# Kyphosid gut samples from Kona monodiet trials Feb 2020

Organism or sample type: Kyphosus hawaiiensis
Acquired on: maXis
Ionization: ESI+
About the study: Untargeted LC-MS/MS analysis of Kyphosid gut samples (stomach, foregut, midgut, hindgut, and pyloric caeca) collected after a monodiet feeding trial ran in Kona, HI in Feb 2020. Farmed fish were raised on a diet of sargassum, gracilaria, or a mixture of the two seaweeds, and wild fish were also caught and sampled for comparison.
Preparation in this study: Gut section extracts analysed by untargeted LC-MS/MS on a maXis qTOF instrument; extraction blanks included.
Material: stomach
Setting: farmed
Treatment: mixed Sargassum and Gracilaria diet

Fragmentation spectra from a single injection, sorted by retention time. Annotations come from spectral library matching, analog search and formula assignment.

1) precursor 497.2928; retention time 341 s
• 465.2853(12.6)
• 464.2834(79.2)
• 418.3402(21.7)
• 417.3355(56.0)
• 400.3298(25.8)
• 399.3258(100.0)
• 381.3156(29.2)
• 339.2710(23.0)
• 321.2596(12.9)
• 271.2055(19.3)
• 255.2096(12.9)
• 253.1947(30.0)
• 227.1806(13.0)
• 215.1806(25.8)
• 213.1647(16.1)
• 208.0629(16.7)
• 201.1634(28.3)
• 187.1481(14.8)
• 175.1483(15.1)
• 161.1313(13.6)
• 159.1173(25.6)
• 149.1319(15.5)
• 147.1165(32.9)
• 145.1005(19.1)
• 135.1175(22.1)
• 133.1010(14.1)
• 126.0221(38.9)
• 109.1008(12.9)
5b-Cyprinol sulfate, CC(CCCC(CO)COS(=O)(=O)O)C1CCC2C3C(O)CC4CC(O)CCC4(C)C3CC(O)C12C or a close isomer (C27H48O8S, [M+H-2H2O]+).
Candidates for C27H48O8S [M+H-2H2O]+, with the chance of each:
5b-Cyprinol sulfate, CC(CCCC(CO)COS(=O)(=O)O)C1CCC2C3C(O)CC4CC(O)CCC4(C)C3CC(O)C12C, p=28%
not listed, p=72%
Peak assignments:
m/z 417.3355 C27H45O3+ (loss of SO3)
m/z 399.3258 C27H43O2+ (loss of H2O4S)
m/z 339.2710 C21H39OS+
m/z 271.2055 C19H27O+
m/z 253.1947 C19H25+
m/z 227.1806 C17H23+
m/z 215.1806 C16H23+
m/z 213.1647 C16H21+
m/z 201.1634 C15H21+
m/z 187.1481 C14H19+
m/z 175.1483 C13H19+
m/z 159.1173 C12H15+
m/z 149.1319 C11H17+
m/z 147.1165 C11H15+
m/z 145.1005 C11H13+
m/z 135.1175 C10H15+
m/z 133.1010 C10H13+
m/z 109.1008 C8H13+

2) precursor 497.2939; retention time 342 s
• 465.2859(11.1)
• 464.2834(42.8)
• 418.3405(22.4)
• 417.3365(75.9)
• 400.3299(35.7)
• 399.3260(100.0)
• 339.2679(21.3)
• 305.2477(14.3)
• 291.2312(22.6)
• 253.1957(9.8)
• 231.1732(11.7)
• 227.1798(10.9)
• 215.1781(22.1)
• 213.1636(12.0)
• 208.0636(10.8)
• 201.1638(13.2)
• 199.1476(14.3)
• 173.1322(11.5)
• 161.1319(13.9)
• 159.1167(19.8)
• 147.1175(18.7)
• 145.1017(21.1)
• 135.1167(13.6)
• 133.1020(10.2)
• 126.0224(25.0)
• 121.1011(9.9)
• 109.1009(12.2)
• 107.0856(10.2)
[M+H-2H2O]+, C27H48O8S, CC(CCCC(CO)COS(=O)(=O)O)C1CCC2C3C(O)CC4CC(O)CCC4(C)C3CC(O)C12C, CARP toxin [level 2]. Belongs to Lipids and lipid-like molecules > Steroids and steroid derivatives.
Peak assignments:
m/z 417.3365 C27H45O3+ (loss of SO3)
m/z 399.3260 C27H43O2+ (loss of H2O4S)
m/z 305.2477 C20H33O2+
m/z 291.2312 C19H31O2+
m/z 253.1957 C19H25+
m/z 227.1798 C17H23+
m/z 213.1636 C16H21+
m/z 201.1638 C15H21+
m/z 199.1476 C15H19+
m/z 173.1322 C13H17+
m/z 161.1319 C12H17+
m/z 159.1167 C12H15+
m/z 147.1175 C11H15+
m/z 145.1017 C11H13+
m/z 135.1167 C10H15+
m/z 133.1020 C10H13+
m/z 121.1011 C9H13+
m/z 109.1009 C8H13+
m/z 107.0856 C8H11+

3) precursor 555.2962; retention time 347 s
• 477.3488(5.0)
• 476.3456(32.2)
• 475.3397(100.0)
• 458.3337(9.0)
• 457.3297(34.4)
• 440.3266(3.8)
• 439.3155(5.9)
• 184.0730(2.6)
Likely formula C27H48O8S ([M+Na]+, ion C27H48NaO8S+). Class: Steroids and steroid derivatives.
Peak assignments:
m/z 475.3397 C27H48NaO5+ (loss of SO3)
m/z 457.3297 C27H46NaO4+ (loss of H2O4S)

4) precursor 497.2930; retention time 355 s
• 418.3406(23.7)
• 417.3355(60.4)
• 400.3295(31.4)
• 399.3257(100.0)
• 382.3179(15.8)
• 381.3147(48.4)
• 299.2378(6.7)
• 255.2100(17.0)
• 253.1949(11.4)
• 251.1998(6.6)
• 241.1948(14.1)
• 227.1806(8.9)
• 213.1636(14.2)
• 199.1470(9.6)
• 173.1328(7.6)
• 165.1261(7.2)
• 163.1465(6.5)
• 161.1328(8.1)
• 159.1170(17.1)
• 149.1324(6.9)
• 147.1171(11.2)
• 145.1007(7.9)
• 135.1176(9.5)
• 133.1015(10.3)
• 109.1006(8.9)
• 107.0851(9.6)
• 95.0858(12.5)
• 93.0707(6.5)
5b-Cyprinol sulfate, CC(CCCC(CO)COS(=O)(=O)O)C1CCC2C3C(O)CC4CC(O)CCC4(C)C3CC(O)C12C or a close isomer (C27H48O8S, [M+H-2H2O]+).
Candidates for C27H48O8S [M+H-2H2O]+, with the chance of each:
CC(CCCC(C)(O)COS(=O)(=O)O)C1CCC2C3C(O)CC4CC(O)CCC4(C)C3CC(O)C12C, p=7%
5b-Cyprinol sulfate, CC(CCCC(CO)COS(=O)(=O)O)C1CCC2C3C(O)CC4CC(O)CCC4(C)C3CC(O)C12C, p=7%
not listed, p=86%
Peak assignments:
m/z 417.3355 C27H45O3+ (loss of SO3)
m/z 399.3257 C27H43O2+ (loss of H2O4S)
m/z 299.2378 C21H31O+
m/z 255.2100 C19H27+
m/z 253.1949 C19H25+
m/z 251.1998 C16H27O2+
m/z 241.1948 C18H25+
m/z 227.1806 C17H23+
m/z 213.1636 C16H21+
m/z 173.1328 C13H17+
m/z 161.1328 C12H17+
m/z 159.1170 C12H15+
m/z 149.1324 C11H17+
m/z 147.1171 C11H15+
m/z 145.1007 C11H13+
m/z 135.1176 C10H15+
m/z 133.1015 C10H13+
m/z 109.1006 C8H13+
m/z 107.0851 C8H11+
m/z 95.0858 C7H11+
m/z 93.0707 C7H9+

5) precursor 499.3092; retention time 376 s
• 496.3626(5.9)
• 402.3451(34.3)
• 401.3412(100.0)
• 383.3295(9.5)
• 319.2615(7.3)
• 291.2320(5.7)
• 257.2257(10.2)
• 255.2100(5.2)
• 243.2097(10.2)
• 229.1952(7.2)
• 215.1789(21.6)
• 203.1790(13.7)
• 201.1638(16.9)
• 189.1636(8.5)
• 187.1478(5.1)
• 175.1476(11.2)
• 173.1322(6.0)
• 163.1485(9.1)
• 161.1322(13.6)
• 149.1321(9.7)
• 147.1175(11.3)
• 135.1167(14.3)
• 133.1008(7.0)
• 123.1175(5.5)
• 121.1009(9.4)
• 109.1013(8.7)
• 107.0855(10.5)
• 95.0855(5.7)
Composition C27H47O6S+; not identified further. Class: Steroids and steroid derivatives.
Peak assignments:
m/z 401.3412 C27H45O2+ (loss of H2O4S)
m/z 291.2320 C19H31O2+
m/z 257.2257 C19H29+
m/z 255.2100 C19H27+
m/z 229.1952 C17H25+
m/z 215.1789 C16H23+
m/z 203.1790 C15H23+
m/z 201.1638 C15H21+
m/z 189.1636 C14H21+
m/z 187.1478 C14H19+
m/z 175.1476 C13H19+
m/z 173.1322 C13H17+
m/z 163.1485 C12H19+
m/z 161.1322 C12H17+
m/z 149.1321 C11H17+
m/z 147.1175 C11H15+
m/z 135.1167 C10H15+
m/z 133.1008 C10H13+
m/z 123.1175 C9H15+
m/z 121.1009 C9H13+
m/z 109.1013 C8H13+
m/z 107.0855 C8H11+
m/z 95.0855 C7H11+

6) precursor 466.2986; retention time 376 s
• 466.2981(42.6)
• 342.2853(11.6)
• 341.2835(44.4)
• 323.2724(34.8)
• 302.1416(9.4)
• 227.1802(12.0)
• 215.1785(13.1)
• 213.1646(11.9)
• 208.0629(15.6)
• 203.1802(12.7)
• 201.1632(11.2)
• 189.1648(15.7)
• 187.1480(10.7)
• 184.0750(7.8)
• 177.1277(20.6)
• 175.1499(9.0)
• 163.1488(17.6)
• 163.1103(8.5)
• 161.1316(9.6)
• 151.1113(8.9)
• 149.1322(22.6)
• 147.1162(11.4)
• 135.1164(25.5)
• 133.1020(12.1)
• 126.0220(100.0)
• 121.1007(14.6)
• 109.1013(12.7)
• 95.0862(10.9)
Neutral formula C26H45NO5S ([M+H-H2O]+); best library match Taurolithocholic acid, SMILES CC(CCC(=O)NCCS(=O)(=O)O)C1CCC2C3CCC4CC(O)CCC4(C)C3CCC12C. The isomer CC(CCC(=O)NCCS(=O)(=O)O)C1CCC2C3CCC4CCCCC4(C)C3CC(O)C12C fits about as well. Belongs to Lipids and lipid-like molecules > Steroids and steroid derivatives.
Peak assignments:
m/z 466.2981 C26H44NO4S+ (precursor)
m/z 341.2835 C24H37O+
m/z 302.1416 C14H24NO4S+
m/z 227.1802 C17H23+
m/z 213.1646 C16H21+
m/z 203.1802 C15H23+
m/z 201.1632 C15H21+
m/z 189.1648 C14H21+
m/z 187.1480 C14H19+
m/z 177.1277 C12H17O+
m/z 163.1488 C12H19+
m/z 149.1322 C11H17+
m/z 147.1162 C11H15+
m/z 135.1164 C10H15+
m/z 133.1020 C10H13+
m/z 126.0220 C2H8NO3S+
m/z 121.1007 C9H13+
m/z 109.1013 C8H13+
m/z 95.0862 C7H11+

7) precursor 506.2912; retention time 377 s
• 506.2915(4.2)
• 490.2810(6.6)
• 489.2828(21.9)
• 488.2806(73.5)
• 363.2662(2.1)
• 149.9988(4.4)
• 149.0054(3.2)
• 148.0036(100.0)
Likely formula C26H45NO5S ([M+Na]+, ion C26H45NNaO5S+). Class: Steroids and steroid derivatives.
Candidates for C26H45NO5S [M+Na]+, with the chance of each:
CC(CCC(=O)NCCS(=O)(=O)O)C1CCC2C3C(O)CC4CCCCC4(C)C3CCC12C, p=8%
CC(CCC(=O)NCCS(=O)(=O)O)C1CCC2C3CCC4CC(O)CCC4(C)C3CC(C)C12, p=4%
not listed, p=88%
Peak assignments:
m/z 506.2915 C26H45NNaO5S+ (precursor)
m/z 488.2806 C26H43NNaO4S+ (loss of H2O)
m/z 149.9988 C5H5NNaOS+

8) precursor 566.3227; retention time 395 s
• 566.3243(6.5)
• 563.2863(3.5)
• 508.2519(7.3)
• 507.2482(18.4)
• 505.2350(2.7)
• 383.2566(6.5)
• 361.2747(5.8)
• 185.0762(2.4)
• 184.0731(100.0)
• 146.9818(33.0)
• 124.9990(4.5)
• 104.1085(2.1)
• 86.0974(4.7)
Composition C28H50NNaO7P+; not identified further.
Peak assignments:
m/z 566.3243 C28H50NNaO7P+ (precursor)
m/z 507.2482 C25H41NaO7P+ (loss of C3H9N)
m/z 361.2747 C23H37O3+
m/z 146.9818 C2H5NaO4P+
m/z 86.0974 C5H12N+

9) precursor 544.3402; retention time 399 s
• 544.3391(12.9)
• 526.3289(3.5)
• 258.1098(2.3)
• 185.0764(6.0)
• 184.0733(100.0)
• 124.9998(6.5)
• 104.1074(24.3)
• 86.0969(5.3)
LPC 20:4, C28H50NO7P, [M+H]+; lysophosphatidylcholine by its class-specific fragments.
Peak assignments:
m/z 544.3391 C28H51NO7P+ (precursor)
m/z 184.0733 C5H15NO4P+
m/z 124.9998 C2H6O4P+
m/z 104.1074 C5H14NO+
m/z 86.0969 C5H12N+

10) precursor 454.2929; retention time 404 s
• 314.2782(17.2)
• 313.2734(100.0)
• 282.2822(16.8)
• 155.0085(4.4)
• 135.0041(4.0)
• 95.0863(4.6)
Fragments are those of a lysophosphatidylethanolamine. Mass fits LPE 16:0, C21H44NO7P, as [M+H]+.
Peak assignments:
m/z 313.2734 C19H37O3+
m/z 95.0863 C7H11+

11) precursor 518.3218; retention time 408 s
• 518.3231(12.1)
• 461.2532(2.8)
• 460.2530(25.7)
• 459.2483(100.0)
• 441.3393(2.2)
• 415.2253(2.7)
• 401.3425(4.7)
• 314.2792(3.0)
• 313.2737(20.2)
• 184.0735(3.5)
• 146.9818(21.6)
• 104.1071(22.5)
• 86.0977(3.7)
Tentative: LPC 16:0 (C24H50NO7P, [M+Na]+).
Peak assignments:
m/z 518.3231 C24H50NNaO7P+ (precursor)
m/z 459.2483 C21H41NaO7P+ (loss of C3H9N)
m/z 313.2737 C19H37O3+
m/z 146.9818 C2H5NaO4P+
m/z 104.1071 C5H14NO+

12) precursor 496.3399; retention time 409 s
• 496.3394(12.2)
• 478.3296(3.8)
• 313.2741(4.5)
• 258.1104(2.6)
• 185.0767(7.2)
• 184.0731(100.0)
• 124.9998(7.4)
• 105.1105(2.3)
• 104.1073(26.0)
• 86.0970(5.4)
[M+H]+ of LPC 16:0, C24H50NO7P (rule-based lipid annotation).
Peak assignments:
m/z 496.3394 C24H51NO7P+ (precursor)
m/z 313.2741 C19H37O3+
m/z 184.0731 C5H15NO4P+
m/z 124.9998 C2H6O4P+
m/z 104.1073 C5H14NO+
m/z 86.0970 C5H12N+

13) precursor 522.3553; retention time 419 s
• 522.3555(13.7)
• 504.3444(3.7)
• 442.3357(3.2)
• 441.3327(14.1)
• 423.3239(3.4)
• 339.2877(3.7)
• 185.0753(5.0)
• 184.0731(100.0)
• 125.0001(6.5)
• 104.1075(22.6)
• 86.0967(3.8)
[M+H]+ of LPC 18:1, C26H52NO7P (rule-based lipid annotation).
Peak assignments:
m/z 522.3555 C26H53NO7P+ (precursor)
m/z 184.0731 C5H15NO4P+
m/z 125.0001 C2H6O4P+
m/z 104.1075 C5H14NO+

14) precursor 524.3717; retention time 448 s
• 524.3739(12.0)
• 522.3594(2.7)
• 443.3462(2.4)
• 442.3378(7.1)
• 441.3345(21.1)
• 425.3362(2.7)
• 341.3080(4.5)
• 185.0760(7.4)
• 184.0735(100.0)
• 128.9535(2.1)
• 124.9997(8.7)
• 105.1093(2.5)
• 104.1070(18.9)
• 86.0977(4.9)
Level 3: LPC 18:0 | C26H54NO7P | [M+H]+.
Peak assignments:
m/z 524.3739 C26H55NO7P+ (precursor)
m/z 441.3345 C22H50O6P+ (loss of C4H5NO)
m/z 184.0735 C5H15NO4P+
m/z 124.9997 C2H6O4P+
m/z 104.1070 C5H14NO+

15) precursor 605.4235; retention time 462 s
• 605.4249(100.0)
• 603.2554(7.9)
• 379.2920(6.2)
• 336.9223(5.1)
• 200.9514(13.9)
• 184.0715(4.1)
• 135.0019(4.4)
Unknown.

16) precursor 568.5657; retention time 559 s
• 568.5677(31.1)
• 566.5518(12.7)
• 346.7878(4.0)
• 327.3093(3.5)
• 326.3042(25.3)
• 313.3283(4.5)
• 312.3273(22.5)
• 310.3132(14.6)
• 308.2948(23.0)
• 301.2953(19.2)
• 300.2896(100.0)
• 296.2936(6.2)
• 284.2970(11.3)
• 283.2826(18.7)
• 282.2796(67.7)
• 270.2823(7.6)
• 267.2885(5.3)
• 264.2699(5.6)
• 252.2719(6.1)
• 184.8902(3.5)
Composition C36H74NO3+; not identified further.
Peak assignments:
m/z 568.5677 C36H74NO3+ (precursor)
m/z 312.3273 C20H42NO+
m/z 308.2948 C20H38NO+
m/z 300.2896 C18H38NO2+
m/z 282.2796 C18H36NO+

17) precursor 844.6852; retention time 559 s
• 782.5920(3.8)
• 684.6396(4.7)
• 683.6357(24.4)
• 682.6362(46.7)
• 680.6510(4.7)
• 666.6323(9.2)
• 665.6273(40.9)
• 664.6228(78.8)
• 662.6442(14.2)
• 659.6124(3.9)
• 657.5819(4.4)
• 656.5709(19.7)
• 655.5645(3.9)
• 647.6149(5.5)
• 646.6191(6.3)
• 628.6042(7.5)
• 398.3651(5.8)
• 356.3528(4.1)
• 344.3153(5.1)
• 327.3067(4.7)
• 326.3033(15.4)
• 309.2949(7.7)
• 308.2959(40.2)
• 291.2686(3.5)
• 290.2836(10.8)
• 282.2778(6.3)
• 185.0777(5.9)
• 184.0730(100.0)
No annotation.

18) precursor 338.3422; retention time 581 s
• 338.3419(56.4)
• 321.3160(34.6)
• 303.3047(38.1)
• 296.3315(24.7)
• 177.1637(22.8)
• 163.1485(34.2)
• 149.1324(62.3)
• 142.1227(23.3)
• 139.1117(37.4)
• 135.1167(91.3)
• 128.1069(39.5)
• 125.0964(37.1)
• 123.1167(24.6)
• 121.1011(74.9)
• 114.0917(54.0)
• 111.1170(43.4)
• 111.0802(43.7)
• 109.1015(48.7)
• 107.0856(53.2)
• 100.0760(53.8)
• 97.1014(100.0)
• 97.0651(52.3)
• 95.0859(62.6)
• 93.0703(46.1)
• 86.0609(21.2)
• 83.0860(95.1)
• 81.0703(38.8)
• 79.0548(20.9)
Composition C22H44NO+; not identified further. Class: Fatty Acyls.
Peak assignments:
m/z 338.3419 C22H44NO+ (precursor)
m/z 321.3160 C22H41O+ (loss of NH3)
m/z 303.3047 C22H39+ (loss of H2O + NH3)
m/z 296.3315 C20H42N+ (loss of C2H2O)
m/z 177.1637 C13H21+
m/z 163.1485 C12H19+
m/z 149.1324 C11H17+
m/z 142.1227 C8H16NO+
m/z 139.1117 C9H15O+
m/z 135.1167 C10H15+
m/z 128.1069 C7H14NO+
m/z 125.0964 C8H13O+
m/z 123.1167 C9H15+
m/z 121.1011 C9H13+
m/z 114.0917 C6H12NO+
m/z 111.1170 C8H15+
m/z 111.0802 C7H11O+
m/z 109.1015 C8H13+
m/z 107.0856 C8H11+
m/z 100.0760 C5H10NO+
m/z 97.1014 C7H13+
m/z 97.0651 C6H9O+
m/z 95.0859 C7H11+
m/z 93.0703 C7H9+
m/z 86.0609 C4H8NO+
m/z 83.0860 C6H11+
m/z 81.0703 C6H9+
m/z 79.0548 C6H7+

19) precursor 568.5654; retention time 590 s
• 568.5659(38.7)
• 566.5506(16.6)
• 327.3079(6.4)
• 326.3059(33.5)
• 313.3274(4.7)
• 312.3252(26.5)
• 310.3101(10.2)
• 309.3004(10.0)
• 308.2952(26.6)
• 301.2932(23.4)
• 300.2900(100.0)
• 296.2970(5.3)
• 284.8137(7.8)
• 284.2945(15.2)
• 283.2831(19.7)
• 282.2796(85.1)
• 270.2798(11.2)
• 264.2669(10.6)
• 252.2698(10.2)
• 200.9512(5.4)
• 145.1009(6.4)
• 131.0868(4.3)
Composition C36H74NO3+; not identified further.
Peak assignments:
m/z 568.5659 C36H74NO3+ (precursor)
m/z 326.3059 C20H40NO2+
m/z 310.3101 C20H40NO+
m/z 308.2952 C20H38NO+
m/z 300.2900 C18H38NO2+
m/z 284.2945 C18H38NO+
m/z 282.2796 C18H36NO+
m/z 270.2798 C17H36NO+
m/z 145.1009 C11H13+

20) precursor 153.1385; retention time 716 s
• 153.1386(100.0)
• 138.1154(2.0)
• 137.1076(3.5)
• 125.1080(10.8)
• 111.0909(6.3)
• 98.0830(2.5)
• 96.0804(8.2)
Composition C9H17N2+; not identified further.
Peak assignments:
m/z 153.1386 C9H17N2+ (precursor)
m/z 137.1076 C8H13N2+ (loss of CH4)
m/z 125.1080 C7H13N2+ (loss of C2H4)
m/z 111.0909 C6H11N2+ (loss of C3H6)
m/z 96.0804 C6H10N+ (loss of C3H7N)
